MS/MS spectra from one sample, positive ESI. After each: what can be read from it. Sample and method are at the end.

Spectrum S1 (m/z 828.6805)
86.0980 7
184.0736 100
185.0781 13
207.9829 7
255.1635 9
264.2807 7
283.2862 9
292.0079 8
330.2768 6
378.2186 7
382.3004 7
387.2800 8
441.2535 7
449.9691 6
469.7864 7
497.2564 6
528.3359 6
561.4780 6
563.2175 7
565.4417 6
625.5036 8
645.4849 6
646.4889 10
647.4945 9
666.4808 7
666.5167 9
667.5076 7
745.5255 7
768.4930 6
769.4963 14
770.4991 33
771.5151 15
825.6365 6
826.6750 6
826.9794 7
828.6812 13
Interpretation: [M+H]+ of PC O-40:2, C48H94NO7P (rule-based lipid annotation). Eluted at 114 s.
Fragment ions: 184.0736 C5H15NO4P+ | 378.2186 C21H33NO3P+ | 645.4849 C36H70O7P+ (loss of C12H25N) | 828.6812 C48H95NO7P+ precursor

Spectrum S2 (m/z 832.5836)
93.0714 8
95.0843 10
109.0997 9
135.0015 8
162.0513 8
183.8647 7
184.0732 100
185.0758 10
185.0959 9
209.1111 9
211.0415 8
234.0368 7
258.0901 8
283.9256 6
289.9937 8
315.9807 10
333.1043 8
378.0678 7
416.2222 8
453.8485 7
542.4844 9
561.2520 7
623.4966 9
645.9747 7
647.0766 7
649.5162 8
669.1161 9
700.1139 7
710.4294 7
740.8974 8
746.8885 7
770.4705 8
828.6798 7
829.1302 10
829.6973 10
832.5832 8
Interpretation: PC 40:7, C48H82NO8P, [M+H]+; phosphatidylcholine by its class-specific fragments. Eluted at 95 s.
Fragment ions: 184.0732 C5H15NO4P+ | 185.0959 C13H13O+ | 234.0368 C4H13NO8P+ | 832.5832 C48H83NO8P+ precursor

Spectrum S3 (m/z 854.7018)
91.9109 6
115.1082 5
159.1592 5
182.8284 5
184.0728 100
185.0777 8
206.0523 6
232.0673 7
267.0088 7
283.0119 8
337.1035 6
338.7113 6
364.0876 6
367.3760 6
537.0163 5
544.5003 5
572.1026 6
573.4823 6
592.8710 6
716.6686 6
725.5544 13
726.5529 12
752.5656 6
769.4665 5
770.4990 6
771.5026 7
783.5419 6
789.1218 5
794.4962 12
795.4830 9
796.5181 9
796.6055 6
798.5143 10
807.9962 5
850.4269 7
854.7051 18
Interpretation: Level 3: PC O-42:3 | C50H96NO7P | [M+H]+. Eluted at 113 s.
Fragment ions: 184.0728 C5H15NO4P+ | 716.6686 C43H91NO4P+ (loss of C7H6O3) | 726.5529 C42H79O7P+• | 854.7051 C50H97NO7P+ precursor

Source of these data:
Instrument: maXis
Sample: method: C18 reversed-phase, positive ESI, maXis qTOF; run type: blank
Study: Cross Sectional CF Sputum Samples
Accession: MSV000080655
